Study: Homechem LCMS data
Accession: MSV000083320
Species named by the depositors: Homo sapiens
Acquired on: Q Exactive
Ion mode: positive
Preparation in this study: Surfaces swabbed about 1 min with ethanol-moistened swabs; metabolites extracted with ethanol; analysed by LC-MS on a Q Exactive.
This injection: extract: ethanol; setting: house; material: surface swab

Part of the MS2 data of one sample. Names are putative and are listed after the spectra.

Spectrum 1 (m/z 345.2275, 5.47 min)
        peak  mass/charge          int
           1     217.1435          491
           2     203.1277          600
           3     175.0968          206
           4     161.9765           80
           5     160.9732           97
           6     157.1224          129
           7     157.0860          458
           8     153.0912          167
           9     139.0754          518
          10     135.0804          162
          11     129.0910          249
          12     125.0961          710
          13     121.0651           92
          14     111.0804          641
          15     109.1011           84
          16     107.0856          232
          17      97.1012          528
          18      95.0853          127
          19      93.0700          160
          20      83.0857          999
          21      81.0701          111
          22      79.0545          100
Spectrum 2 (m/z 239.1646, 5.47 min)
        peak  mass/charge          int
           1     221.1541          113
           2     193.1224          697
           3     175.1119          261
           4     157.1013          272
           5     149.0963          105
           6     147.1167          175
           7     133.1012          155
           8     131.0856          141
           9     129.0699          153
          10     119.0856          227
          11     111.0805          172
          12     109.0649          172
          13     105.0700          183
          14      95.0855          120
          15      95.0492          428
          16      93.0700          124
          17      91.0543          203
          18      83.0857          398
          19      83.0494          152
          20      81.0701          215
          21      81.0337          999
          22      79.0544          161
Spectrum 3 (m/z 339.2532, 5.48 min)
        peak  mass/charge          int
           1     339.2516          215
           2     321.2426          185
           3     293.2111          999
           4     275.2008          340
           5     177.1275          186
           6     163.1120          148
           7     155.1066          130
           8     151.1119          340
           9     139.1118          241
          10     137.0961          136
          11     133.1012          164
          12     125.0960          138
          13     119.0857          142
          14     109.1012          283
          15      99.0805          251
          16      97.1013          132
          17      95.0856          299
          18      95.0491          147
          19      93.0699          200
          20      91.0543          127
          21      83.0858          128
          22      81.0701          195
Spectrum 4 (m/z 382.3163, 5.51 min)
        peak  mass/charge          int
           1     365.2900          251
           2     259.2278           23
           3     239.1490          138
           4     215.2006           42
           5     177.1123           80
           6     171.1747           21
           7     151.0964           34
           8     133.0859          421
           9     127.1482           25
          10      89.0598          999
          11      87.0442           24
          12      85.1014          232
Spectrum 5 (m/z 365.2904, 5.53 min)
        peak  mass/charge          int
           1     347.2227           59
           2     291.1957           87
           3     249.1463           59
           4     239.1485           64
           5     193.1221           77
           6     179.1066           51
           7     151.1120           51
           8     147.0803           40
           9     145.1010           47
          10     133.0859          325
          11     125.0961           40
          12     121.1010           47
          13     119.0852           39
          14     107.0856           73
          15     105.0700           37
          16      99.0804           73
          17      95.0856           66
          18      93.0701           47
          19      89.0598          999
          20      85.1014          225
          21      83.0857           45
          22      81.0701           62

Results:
1 (345.2275): C18H33O6+; most likely C18H32O6 as [M+H]+. No structure assigned. Likely class: Fatty Acyls.
Peak formulas, by exact mass: 217.1435 C11H21O4+; 203.1277 C10H19O4+; 175.0968 C8H15O4+; 157.1224 C9H17O2+; 157.0860 C8H13O3+; 153.0912 C9H13O2+; 139.0754 C8H11O2+; 129.0910 C7H13O2+; 121.0651 C8H9O+; 111.0804 C7H11O+; 109.1011 C8H13+; 107.0856 C8H11+; 97.1012 C7H13+; 95.0853 C7H11+; 93.0700 C7H9+; 83.0857 C6H11+; 81.0701 C6H9+; 79.0545 C6H7+
2 (239.1646): The ion is C14H23O3+.
Peak formulas, by exact mass: 221.1541 C14H21O2+ (loss of H2O); 193.1224 C12H17O2+ (loss of C2H6O); 175.1119 C12H15O+ (loss of C2H8O2); 157.1013 C12H13+ (loss of C2H10O3); 149.0963 C10H13O+ (loss of C4H10O2); 147.1167 C11H15+ (loss of C3H8O3); 133.1012 C10H13+; 131.0856 C10H11+; 129.0699 C10H9+; 119.0856 C9H11+; 111.0805 C7H11O+; 109.0649 C7H9O+; 105.0700 C8H9+; 95.0855 C7H11+; 95.0492 C6H7O+; 93.0700 C7H9+; 91.0543 C7H7+; 83.0857 C6H11+; 83.0494 C5H7O+; 81.0701 C6H9+; 81.0337 C5H5O+; 79.0544 C6H7+
3 (339.2532): C20H35O4+; most likely C20H34O4 as [M+H]+. No structure assigned. Likely class: Fatty Acyls.
Peak formulas, by exact mass: 339.2516 precursor; 321.2426 C20H33O3+ (loss of H2O); 293.2111 C18H29O3+ (loss of C2H6O); 275.2008 C18H27O2+ (loss of C2H8O2); 177.1275 C12H17O+; 163.1120 C11H15O+; 155.1066 C9H15O2+; 151.1119 C10H15O+; 139.1118 C9H15O+; 137.0961 C9H13O+; 133.1012 C10H13+; 119.0857 C9H11+; 109.1012 C8H13+; 99.0805 C6H11O+; 97.1013 C7H13+; 95.0856 C7H11+; 95.0491 C6H7O+; 93.0699 C7H9+; 91.0543 C7H7+; 83.0858 C6H11+; 81.0701 C6H9+
4 (382.3163): C19H44NO6+; most likely C19H40O6 as [M+NH4]+. No structure assigned. Likely class: Organooxygen compounds.
Possible structures for C19H40O6 [M+NH4]+ (probability): 3,6,9,12,15-Pentaoxatetracosan-1-ol, CCCCCCCCCOCCOCCOCCOCCOCCO, p=0.30; CC(C)CCCCCCOCCOCCOCCOCCOCCO, p=0.05; CCCCCC(C)CCOCCOCCOCCOCCOCCO, p=0.03; other, p=0.62
Peak formulas, by exact mass: 365.2900 C19H41O6+ (loss of NH3); 239.1490 C10H23O6+; 177.1123 C8H17O4+; 133.0859 C6H13O3+; 89.0598 C4H9O2+; 85.1014 C6H13+
5 (365.2904): C19H41O6+; most likely C19H40O6 as [M+H]+. No structure assigned. Likely class: Organooxygen compounds.
Possible structures for C19H40O6 [M+H]+ (probability): 3,6,9,12,15-Pentaoxatetracosan-1-ol, CCCCCCCCCOCCOCCOCCOCCOCCO, p=0.38; other, p=0.62
Peak formulas, by exact mass: 239.1485 C10H23O6+; 193.1221 C12H17O2+; 179.1066 C11H15O2+; 151.1120 C10H15O+; 147.0803 C10H11O+; 145.1010 C11H13+; 133.0859 C6H13O3+; 121.1010 C9H13+; 107.0856 C8H11+; 99.0804 C6H11O+; 95.0856 C7H11+; 93.0701 C7H9+; 89.0598 C4H9O2+; 85.1014 C6H13+; 83.0857 C6H11+; 81.0701 C6H9+
